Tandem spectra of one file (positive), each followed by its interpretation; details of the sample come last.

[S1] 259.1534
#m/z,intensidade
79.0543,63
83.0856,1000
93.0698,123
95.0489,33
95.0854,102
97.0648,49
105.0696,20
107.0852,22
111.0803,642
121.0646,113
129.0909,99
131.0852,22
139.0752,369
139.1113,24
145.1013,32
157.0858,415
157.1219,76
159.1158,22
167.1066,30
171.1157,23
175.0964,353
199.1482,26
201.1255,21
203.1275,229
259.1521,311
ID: C13H23O5+; most likely C13H22O5 as [M+H]+. No structure assigned. Estimated probability 0.95. Retention time: 3.6 min.
Peaks:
  259.1521 precursor
  203.1275 C10H19O4+
  175.0964 C8H15O4+
  157.1219 C9H17O2+
  157.0858 C8H13O3+
  139.0752 C8H11O2+
  129.0909 C7H13O2+
  121.0646 C8H9O+
  111.0803 C7H11O+
  97.0648 C6H9O+
  95.0854 C7H11+
  93.0698 C7H9+
  83.0856 C6H11+
  79.0543 C6H7+

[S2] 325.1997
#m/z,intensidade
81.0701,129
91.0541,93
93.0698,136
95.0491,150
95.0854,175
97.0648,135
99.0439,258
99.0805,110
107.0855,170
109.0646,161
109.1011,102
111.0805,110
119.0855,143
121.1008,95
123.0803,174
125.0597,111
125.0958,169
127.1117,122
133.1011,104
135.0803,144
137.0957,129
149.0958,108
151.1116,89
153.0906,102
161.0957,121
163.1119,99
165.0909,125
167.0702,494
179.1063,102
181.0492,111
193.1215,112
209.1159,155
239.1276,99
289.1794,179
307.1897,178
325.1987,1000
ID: The ion is C18H29O5+. Estimated probability 0.93. Retention time: 3.6 min.
Peaks:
  325.1987 precursor
  307.1897 C18H27O4+
  289.1794 C18H25O3+
  239.1276 C13H19O4+
  193.1215 C12H17O2+
  181.0492 C9H9O4+
  179.1063 C11H15O2+
  167.0702 C9H11O3+
  165.0909 C10H13O2+
  163.1119 C11H15O+
  161.0957 C11H13O+
  153.0906 C9H13O2+
  151.1116 C10H15O+
  149.0958 C10H13O+
  137.0957 C9H13O+
  133.1011 C10H13+
  127.1117 C8H15O+
  125.0597 C7H9O2+
  123.0803 C8H11O+
  121.1008 C9H13+
  119.0855 C9H11+
  111.0805 C7H11O+
  109.1011 C8H13+
  109.0646 C7H9O+
  107.0855 C8H11+
  99.0805 C6H11O+
  99.0439 C5H7O2+
  97.0648 C6H9O+
  95.0854 C7H11+
  95.0491 C6H7O+
  93.0698 C7H9+
  91.0541 C7H7+
  81.0701 C6H9+

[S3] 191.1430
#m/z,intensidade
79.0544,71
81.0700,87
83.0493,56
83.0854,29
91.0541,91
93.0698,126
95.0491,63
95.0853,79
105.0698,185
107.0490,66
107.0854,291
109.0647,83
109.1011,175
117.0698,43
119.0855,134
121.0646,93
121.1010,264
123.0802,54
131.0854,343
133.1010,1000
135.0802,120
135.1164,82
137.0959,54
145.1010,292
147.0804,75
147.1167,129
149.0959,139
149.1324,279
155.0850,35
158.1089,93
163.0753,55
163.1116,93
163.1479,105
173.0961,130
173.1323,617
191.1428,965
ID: The ion is C13H19O+. Estimated probability 1.00. Retention time: 3.6 min.
Peaks:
  191.1428 precursor
  173.1323 C13H17+
  163.1479 C12H19+
  163.1116 C11H15O+
  149.1324 C11H17+
  149.0959 C10H13O+
  147.1167 C11H15+
  147.0804 C10H11O+
  145.1010 C11H13+
  137.0959 C9H13O+
  135.1164 C10H15+
  133.1010 C10H13+
  131.0854 C10H11+
  123.0802 C8H11O+
  121.1010 C9H13+
  121.0646 C8H9O+
  119.0855 C9H11+
  117.0698 C9H9+
  109.1011 C8H13+
  109.0647 C7H9O+
  107.0854 C8H11+
  107.0490 C7H7O+
  105.0698 C8H9+
  95.0853 C7H11+
  95.0491 C6H7O+
  93.0698 C7H9+
  91.0541 C7H7+
  83.0493 C5H7O+
  81.0700 C6H9+
  79.0544 C6H7+

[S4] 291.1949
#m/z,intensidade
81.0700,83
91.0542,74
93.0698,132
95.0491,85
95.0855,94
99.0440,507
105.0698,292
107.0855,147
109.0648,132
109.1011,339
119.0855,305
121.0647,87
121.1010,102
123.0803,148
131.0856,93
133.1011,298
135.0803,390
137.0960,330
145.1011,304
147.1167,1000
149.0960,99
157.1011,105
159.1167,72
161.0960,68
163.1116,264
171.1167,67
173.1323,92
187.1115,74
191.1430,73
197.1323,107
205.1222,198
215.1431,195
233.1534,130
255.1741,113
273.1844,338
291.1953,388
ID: The ion is C18H27O3+. Estimated probability 1.00. Retention time: 3.6 min.
Peaks:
  291.1953 precursor
  273.1844 C18H25O2+
  255.1741 C18H23O+
  233.1534 C15H21O2+
  215.1431 C15H19O+
  205.1222 C13H17O2+
  197.1323 C15H17+
  191.1430 C13H19O+
  187.1115 C13H15O+
  173.1323 C13H17+
  171.1167 C13H15+
  163.1116 C11H15O+
  161.0960 C11H13O+
  159.1167 C12H15+
  157.1011 C12H13+
  149.0960 C10H13O+
  147.1167 C11H15+
  145.1011 C11H13+
  137.0960 C9H13O+
  133.1011 C10H13+
  131.0856 C10H11+
  123.0803 C8H11O+
  121.1010 C9H13+
  121.0647 C8H9O+
  119.0855 C9H11+
  109.1011 C8H13+
  109.0648 C7H9O+
  107.0855 C8H11+
  105.0698 C8H9+
  99.0440 C5H7O2+
  95.0855 C7H11+
  95.0491 C6H7O+
  93.0698 C7H9+
  91.0542 C7H7+
  81.0700 C6H9+

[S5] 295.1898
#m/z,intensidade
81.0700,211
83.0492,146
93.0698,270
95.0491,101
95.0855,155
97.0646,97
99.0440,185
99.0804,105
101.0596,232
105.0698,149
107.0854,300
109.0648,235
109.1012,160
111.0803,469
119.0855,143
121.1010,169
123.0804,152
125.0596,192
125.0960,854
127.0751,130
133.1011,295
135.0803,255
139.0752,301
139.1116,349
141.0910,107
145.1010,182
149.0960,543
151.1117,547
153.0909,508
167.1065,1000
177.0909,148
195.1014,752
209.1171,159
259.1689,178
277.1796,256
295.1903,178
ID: The ion is C17H27O4+. Estimated probability 0.99. Retention time: 3.6 min.
Peaks:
  295.1903 precursor
  277.1796 C17H25O3+
  259.1689 C17H23O2+
  209.1171 C12H17O3+
  195.1014 C11H15O3+
  177.0909 C11H13O2+
  167.1065 C10H15O2+
  153.0909 C9H13O2+
  151.1117 C10H15O+
  149.0960 C10H13O+
  145.1010 C11H13+
  141.0910 C8H13O2+
  139.1116 C9H15O+
  139.0752 C8H11O2+
  133.1011 C10H13+
  127.0751 C7H11O2+
  125.0596 C7H9O2+
  123.0804 C8H11O+
  121.1010 C9H13+
  119.0855 C9H11+
  111.0803 C7H11O+
  109.1012 C8H13+
  109.0648 C7H9O+
  107.0854 C8H11+
  105.0698 C8H9+
  101.0596 C5H9O2+
  99.0804 C6H11O+
  99.0440 C5H7O2+
  97.0646 C6H9O+
  95.0855 C7H11+
  95.0491 C6H7O+
  93.0698 C7H9+
  83.0492 C5H7O+
  81.0700 C6H9+

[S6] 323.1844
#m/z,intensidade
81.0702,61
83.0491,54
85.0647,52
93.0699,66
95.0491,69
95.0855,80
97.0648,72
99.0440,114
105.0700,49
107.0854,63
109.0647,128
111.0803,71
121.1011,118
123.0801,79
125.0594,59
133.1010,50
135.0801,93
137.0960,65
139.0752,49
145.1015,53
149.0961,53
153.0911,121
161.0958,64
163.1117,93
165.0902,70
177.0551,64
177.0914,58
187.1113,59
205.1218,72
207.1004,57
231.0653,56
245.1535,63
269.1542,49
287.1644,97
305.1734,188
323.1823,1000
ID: No confident match or formula. Retention time: 3.6 min.

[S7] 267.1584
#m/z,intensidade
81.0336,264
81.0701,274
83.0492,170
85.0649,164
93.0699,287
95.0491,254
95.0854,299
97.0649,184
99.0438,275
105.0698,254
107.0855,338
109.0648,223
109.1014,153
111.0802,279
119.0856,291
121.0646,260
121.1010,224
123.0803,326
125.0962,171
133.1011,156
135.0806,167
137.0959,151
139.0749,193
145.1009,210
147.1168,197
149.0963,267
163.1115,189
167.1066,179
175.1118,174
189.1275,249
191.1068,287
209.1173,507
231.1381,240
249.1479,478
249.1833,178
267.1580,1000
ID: The ion is C15H23O4+. Estimated probability 1.00. Retention time: 3.6 min.
Peaks:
  267.1580 precursor
  249.1479 C15H21O3+
  231.1381 C15H19O2+
  209.1173 C12H17O3+
  191.1068 C12H15O2+
  189.1275 C13H17O+
  175.1118 C12H15O+
  167.1066 C10H15O2+
  163.1115 C11H15O+
  149.0963 C10H13O+
  147.1168 C11H15+
  145.1009 C11H13+
  139.0749 C8H11O2+
  137.0959 C9H13O+
  133.1011 C10H13+
  123.0803 C8H11O+
  121.1010 C9H13+
  121.0646 C8H9O+
  119.0856 C9H11+
  111.0802 C7H11O+
  109.1014 C8H13+
  109.0648 C7H9O+
  107.0855 C8H11+
  105.0698 C8H9+
  99.0438 C5H7O2+
  97.0649 C6H9O+
  95.0854 C7H11+
  95.0491 C6H7O+
  93.0699 C7H9+
  85.0649 C5H9O+
  83.0492 C5H7O+
  81.0701 C6H9+
  81.0336 C5H5O+

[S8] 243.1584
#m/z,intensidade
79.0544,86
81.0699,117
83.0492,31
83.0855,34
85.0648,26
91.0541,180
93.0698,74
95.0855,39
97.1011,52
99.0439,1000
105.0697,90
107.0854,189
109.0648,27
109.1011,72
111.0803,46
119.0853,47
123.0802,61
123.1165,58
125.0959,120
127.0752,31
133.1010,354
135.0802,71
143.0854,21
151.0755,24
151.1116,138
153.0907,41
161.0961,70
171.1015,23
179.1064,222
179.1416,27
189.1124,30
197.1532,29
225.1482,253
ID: C13H23O4+; most likely C13H22O4 as [M+H]+. No structure assigned. Estimated probability 0.79. Retention time: 3.6 min.
Peaks:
  225.1482 C13H21O3+
  179.1064 C11H15O2+
  161.0961 C11H13O+
  153.0907 C9H13O2+
  151.1116 C10H15O+
  133.1010 C10H13+
  123.1165 C9H15+
  123.0802 C8H11O+
  119.0853 C9H11+
  111.0803 C7H11O+
  109.1011 C8H13+
  107.0854 C8H11+
  105.0697 C8H9+
  99.0439 C5H7O2+
  97.1011 C7H13+
  93.0698 C7H9+
  91.0541 C7H7+
  81.0699 C6H9+
  79.0544 C6H7+

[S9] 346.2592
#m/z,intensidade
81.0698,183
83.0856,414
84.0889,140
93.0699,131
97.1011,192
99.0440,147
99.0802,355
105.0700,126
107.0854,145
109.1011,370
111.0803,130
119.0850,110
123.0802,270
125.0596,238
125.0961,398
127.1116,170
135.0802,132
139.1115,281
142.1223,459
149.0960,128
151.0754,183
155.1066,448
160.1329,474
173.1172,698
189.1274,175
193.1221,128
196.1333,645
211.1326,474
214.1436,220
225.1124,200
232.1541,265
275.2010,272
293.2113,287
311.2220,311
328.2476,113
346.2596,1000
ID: Ion formula probably C18H36NO5+. Estimated probability 0.79. Retention time: 3.7 min.
Peaks:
  346.2596 precursor
  328.2476 C18H34NO4+
  311.2220 C18H31O4+
  293.2113 C18H29O3+
  275.2010 C18H27O2+
  232.1541 C11H22NO4+
  214.1436 C11H20NO3+
  189.1274 C13H17O+
  173.1172 C9H17O3+
  160.1329 C8H18NO2+
  155.1066 C9H15O2+
  151.0754 C9H11O2+
  149.0960 C10H13O+
  139.1115 C9H15O+
  127.1116 C8H15O+
  125.0596 C7H9O2+
  123.0802 C8H11O+
  119.0850 C9H11+
  111.0803 C7H11O+
  109.1011 C8H13+
  107.0854 C8H11+
  105.0700 C8H9+
  99.0802 C6H11O+
  99.0440 C5H7O2+
  97.1011 C7H13+
  93.0699 C7H9+
  83.0856 C6H11+
  81.0698 C6H9+

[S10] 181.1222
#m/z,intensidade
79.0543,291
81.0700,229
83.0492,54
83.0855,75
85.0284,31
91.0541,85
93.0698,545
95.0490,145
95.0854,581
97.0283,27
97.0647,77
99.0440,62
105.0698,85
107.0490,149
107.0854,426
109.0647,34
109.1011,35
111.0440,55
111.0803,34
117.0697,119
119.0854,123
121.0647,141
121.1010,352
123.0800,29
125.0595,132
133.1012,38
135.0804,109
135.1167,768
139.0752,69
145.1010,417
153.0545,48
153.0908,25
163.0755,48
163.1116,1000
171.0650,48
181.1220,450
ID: Formula C11H16O2, ion [M+H]+. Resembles Dihydroactinidiolide (CC1(C)CCCC2(C)OC(=O)C=C12) but not peak for peak; possibly an isomer. (Organoheterocyclic compounds / Benzofurans). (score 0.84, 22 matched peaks). Retention time: 3.7 min.
Peaks:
  181.1220 precursor
  163.1116 C11H15O+
  145.1010 C11H13+
  139.0752 C8H11O2+
  135.1167 C10H15+
  125.0595 C7H9O2+
  123.0800 C8H11O+
  121.1010 C9H13+
  121.0647 C8H9O+
  119.0854 C9H11+
  111.0440 C6H7O2+
  109.1011 C8H13+
  107.0854 C8H11+
  107.0490 C7H7O+
  105.0698 C8H9+
  97.0647 C6H9O+
  95.0854 C7H11+
  93.0698 C7H9+
  91.0541 C7H7+
  83.0855 C6H11+
  81.0700 C6H9+
  79.0543 C6H7+

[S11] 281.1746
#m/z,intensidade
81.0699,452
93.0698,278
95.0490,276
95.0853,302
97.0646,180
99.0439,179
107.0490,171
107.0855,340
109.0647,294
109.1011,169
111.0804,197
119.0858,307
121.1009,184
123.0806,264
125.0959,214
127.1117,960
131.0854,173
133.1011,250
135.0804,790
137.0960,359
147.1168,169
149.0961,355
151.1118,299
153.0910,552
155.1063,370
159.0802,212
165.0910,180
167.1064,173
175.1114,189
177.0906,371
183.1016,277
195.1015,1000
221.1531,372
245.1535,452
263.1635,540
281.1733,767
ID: The ion is C16H25O4+. Estimated probability 0.99. Retention time: 3.7 min.
Peaks:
  281.1733 precursor
  263.1635 C16H23O3+
  245.1535 C16H21O2+
  221.1531 C14H21O2+
  195.1015 C11H15O3+
  183.1016 C10H15O3+
  177.0906 C11H13O2+
  175.1114 C12H15O+
  167.1064 C10H15O2+
  165.0910 C10H13O2+
  155.1063 C9H15O2+
  153.0910 C9H13O2+
  151.1118 C10H15O+
  149.0961 C10H13O+
  147.1168 C11H15+
  137.0960 C9H13O+
  133.1011 C10H13+
  131.0854 C10H11+
  127.1117 C8H15O+
  123.0806 C8H11O+
  121.1009 C9H13+
  119.0858 C9H11+
  111.0804 C7H11O+
  109.1011 C8H13+
  109.0647 C7H9O+
  107.0855 C8H11+
  107.0490 C7H7O+
  99.0439 C5H7O2+
  97.0646 C6H9O+
  95.0853 C7H11+
  95.0490 C6H7O+
  93.0698 C7H9+
  81.0699 C6H9+

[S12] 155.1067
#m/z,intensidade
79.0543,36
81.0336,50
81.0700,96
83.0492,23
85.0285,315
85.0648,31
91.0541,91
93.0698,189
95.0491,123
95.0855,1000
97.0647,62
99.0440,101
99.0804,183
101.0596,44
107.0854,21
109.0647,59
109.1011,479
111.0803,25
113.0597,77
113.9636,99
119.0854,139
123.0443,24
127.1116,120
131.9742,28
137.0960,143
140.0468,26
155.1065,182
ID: The ion is C9H15O2+. Estimated probability 1.00. Retention time: 3.8 min.
Peaks:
  155.1065 precursor
  137.0960 C9H13O+
  127.1116 C8H15O+
  119.0854 C9H11+
  113.0597 C6H9O2+
  109.1011 C8H13+
  109.0647 C7H9O+
  101.0596 C5H9O2+
  99.0804 C6H11O+
  99.0440 C5H7O2+
  97.0647 C6H9O+
  95.0855 C7H11+
  95.0491 C6H7O+
  93.0698 C7H9+
  91.0541 C7H7+
  85.0285 C4H5O2+
  81.0700 C6H9+
  81.0336 C5H5O+

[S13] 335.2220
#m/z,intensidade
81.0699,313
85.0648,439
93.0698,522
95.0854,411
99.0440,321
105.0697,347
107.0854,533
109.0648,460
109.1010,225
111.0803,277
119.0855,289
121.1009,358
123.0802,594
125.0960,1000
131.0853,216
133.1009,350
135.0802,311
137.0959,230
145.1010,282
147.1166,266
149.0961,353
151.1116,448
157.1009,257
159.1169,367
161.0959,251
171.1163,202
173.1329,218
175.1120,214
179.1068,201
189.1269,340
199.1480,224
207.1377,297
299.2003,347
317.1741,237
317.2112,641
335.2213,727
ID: The ion is C20H31O4+. Estimated probability 1.00. Retention time: 3.8 min.
Peaks:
  335.2213 precursor
  317.2112 C20H29O3+
  299.2003 C20H27O2+
  207.1377 C13H19O2+
  199.1480 C15H19+
  189.1269 C13H17O+
  179.1068 C11H15O2+
  175.1120 C12H15O+
  173.1329 C13H17+
  171.1163 C13H15+
  161.0959 C11H13O+
  159.1169 C12H15+
  157.1009 C12H13+
  151.1116 C10H15O+
  149.0961 C10H13O+
  147.1166 C11H15+
  145.1010 C11H13+
  137.0959 C9H13O+
  133.1009 C10H13+
  131.0853 C10H11+
  123.0802 C8H11O+
  121.1009 C9H13+
  119.0855 C9H11+
  111.0803 C7H11O+
  109.1010 C8H13+
  109.0648 C7H9O+
  107.0854 C8H11+
  105.0697 C8H9+
  99.0440 C5H7O2+
  95.0854 C7H11+
  93.0698 C7H9+
  85.0648 C5H9O+
  81.0699 C6H9+

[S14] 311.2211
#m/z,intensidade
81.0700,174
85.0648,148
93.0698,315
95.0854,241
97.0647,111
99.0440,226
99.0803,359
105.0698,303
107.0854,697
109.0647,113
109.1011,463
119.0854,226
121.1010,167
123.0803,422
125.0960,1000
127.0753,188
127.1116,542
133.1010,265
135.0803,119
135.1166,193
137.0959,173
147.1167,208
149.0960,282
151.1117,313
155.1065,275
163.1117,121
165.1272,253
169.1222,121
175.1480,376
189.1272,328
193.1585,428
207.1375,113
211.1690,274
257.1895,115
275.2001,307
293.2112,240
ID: The ion is C18H31O4+. Estimated probability 1.00. Retention time: 3.8 min.
Peaks:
  293.2112 C18H29O3+
  275.2001 C18H27O2+
  257.1895 C18H25O+
  211.1690 C13H23O2+
  207.1375 C13H19O2+
  193.1585 C13H21O+
  175.1480 C13H19+
  169.1222 C10H17O2+
  165.1272 C11H17O+
  163.1117 C11H15O+
  155.1065 C9H15O2+
  151.1117 C10H15O+
  149.0960 C10H13O+
  147.1167 C11H15+
  137.0959 C9H13O+
  135.1166 C10H15+
  133.1010 C10H13+
  127.1116 C8H15O+
  127.0753 C7H11O2+
  123.0803 C8H11O+
  121.1010 C9H13+
  119.0854 C9H11+
  109.1011 C8H13+
  109.0647 C7H9O+
  107.0854 C8H11+
  105.0698 C8H9+
  99.0803 C6H11O+
  99.0440 C5H7O2+
  97.0647 C6H9O+
  95.0854 C7H11+
  93.0698 C7H9+
  85.0648 C5H9O+
  81.0700 C6H9+

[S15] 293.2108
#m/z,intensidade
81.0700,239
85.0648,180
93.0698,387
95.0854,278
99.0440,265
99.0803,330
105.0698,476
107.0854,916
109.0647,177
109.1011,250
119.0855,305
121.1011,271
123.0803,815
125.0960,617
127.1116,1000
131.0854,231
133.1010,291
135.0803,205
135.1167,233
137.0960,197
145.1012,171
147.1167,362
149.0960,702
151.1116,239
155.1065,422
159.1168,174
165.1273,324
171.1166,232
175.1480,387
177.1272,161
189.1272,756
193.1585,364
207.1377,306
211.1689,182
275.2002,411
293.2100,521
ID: The ion is C18H29O3+. Estimated probability 1.00. Retention time: 3.8 min.
Peaks:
  293.2100 precursor
  275.2002 C18H27O2+
  211.1689 C13H23O2+
  207.1377 C13H19O2+
  193.1585 C13H21O+
  189.1272 C13H17O+
  177.1272 C12H17O+
  175.1480 C13H19+
  165.1273 C11H17O+
  159.1168 C12H15+
  155.1065 C9H15O2+
  151.1116 C10H15O+
  149.0960 C10H13O+
  147.1167 C11H15+
  145.1012 C11H13+
  137.0960 C9H13O+
  135.1167 C10H15+
  133.1010 C10H13+
  131.0854 C10H11+
  127.1116 C8H15O+
  123.0803 C8H11O+
  121.1011 C9H13+
  119.0855 C9H11+
  109.1011 C8H13+
  109.0647 C7H9O+
  107.0854 C8H11+
  105.0698 C8H9+
  99.0803 C6H11O+
  99.0440 C5H7O2+
  95.0854 C7H11+
  93.0698 C7H9+
  85.0648 C5H9O+
  81.0700 C6H9+

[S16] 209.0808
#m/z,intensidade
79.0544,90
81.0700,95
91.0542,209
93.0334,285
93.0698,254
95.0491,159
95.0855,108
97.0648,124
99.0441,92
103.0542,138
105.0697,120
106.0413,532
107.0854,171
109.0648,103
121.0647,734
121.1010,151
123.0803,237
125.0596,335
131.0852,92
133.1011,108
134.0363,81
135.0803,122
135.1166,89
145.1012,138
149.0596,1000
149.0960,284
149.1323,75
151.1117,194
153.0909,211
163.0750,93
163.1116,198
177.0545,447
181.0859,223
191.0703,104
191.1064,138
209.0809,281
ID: The ion is C11H13O4+. Estimated probability 1.00. Retention time: 3.8 min.
Peaks:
  209.0809 precursor
  191.0703 C11H11O3+
  181.0859 C10H13O3+
  177.0545 C10H9O3+
  163.0750 C10H11O2+
  153.0909 C9H13O2+
  149.0596 C9H9O2+
  131.0852 C10H11+
  125.0596 C7H9O2+
  123.0803 C8H11O+
  121.1010 C9H13+
  121.0647 C8H9O+
  109.0648 C7H9O+
  107.0854 C8H11+
  106.0413 C7H6O+•
  105.0697 C8H9+
  103.0542 C8H7+
  99.0441 C5H7O2+
  97.0648 C6H9O+
  95.0855 C7H11+
  95.0491 C6H7O+
  93.0698 C7H9+
  93.0334 C6H5O+
  91.0542 C7H7+
  81.0700 C6H9+
  79.0544 C6H7+

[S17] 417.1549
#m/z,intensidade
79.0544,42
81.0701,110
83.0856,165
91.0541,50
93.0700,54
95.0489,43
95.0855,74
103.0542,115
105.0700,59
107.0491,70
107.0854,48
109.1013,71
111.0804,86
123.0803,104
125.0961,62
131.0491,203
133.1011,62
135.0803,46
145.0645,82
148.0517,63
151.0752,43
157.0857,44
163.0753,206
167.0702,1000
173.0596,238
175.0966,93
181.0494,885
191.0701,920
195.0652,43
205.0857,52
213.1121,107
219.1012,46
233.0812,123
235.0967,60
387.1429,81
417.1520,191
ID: The ion is C22H25O8+. Class: Furanoid lignans. Estimated probability 0.97. Retention time: 3.8 min.
Peaks:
  417.1520 precursor
  387.1429 C21H23O7+
  235.0967 C13H15O4+
  233.0812 C13H13O4+
  219.1012 C13H15O3+
  213.1121 C11H17O4+
  205.0857 C12H13O3+
  195.0652 C10H11O4+
  191.0701 C11H11O3+
  181.0494 C9H9O4+
  175.0966 C8H15O4+
  173.0596 C11H9O2+
  167.0702 C9H11O3+
  163.0753 C10H11O2+
  157.0857 C8H13O3+
  151.0752 C9H11O2+
  145.0645 C10H9O+
  133.1011 C10H13+
  131.0491 C9H7O+
  123.0803 C8H11O+
  111.0804 C7H11O+
  109.1013 C8H13+
  107.0854 C8H11+
  107.0491 C7H7O+
  105.0700 C8H9+
  103.0542 C8H7+
  95.0855 C7H11+
  95.0489 C6H7O+
  93.0700 C7H9+
  91.0541 C7H7+
  83.0856 C6H11+
  81.0701 C6H9+
  79.0544 C6H7+

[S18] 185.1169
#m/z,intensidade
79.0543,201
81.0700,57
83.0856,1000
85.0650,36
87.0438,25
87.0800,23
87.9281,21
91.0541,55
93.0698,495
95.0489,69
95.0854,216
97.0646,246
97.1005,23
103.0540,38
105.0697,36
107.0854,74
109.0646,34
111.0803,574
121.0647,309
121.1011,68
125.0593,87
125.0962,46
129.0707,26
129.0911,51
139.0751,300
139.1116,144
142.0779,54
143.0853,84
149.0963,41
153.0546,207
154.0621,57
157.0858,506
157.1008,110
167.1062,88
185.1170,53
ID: The ion is C10H17O3+. May be an in-source fragment. Estimated probability 1.00. Retention time: 3.9 min.
Peaks:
  185.1170 precursor
  167.1062 C10H15O2+
  157.0858 C8H13O3+
  149.0963 C10H13O+
  139.1116 C9H15O+
  139.0751 C8H11O2+
  129.0911 C7H13O2+
  125.0593 C7H9O2+
  121.1011 C9H13+
  121.0647 C8H9O+
  111.0803 C7H11O+
  107.0854 C8H11+
  97.0646 C6H9O+
  95.0854 C7H11+
  95.0489 C6H7O+
  93.0698 C7H9+
  91.0541 C7H7+
  83.0856 C6H11+
  81.0700 C6H9+
  79.0543 C6H7+

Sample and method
Study organism: Homo sapiens
Mass spectrometer: Q Exactive
Study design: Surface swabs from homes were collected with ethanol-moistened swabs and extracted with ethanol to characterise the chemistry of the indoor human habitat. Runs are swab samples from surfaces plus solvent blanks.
Material: surface swab
Setting: house
Extract: ethanol
Project: Homechem LCMS data
Keywords: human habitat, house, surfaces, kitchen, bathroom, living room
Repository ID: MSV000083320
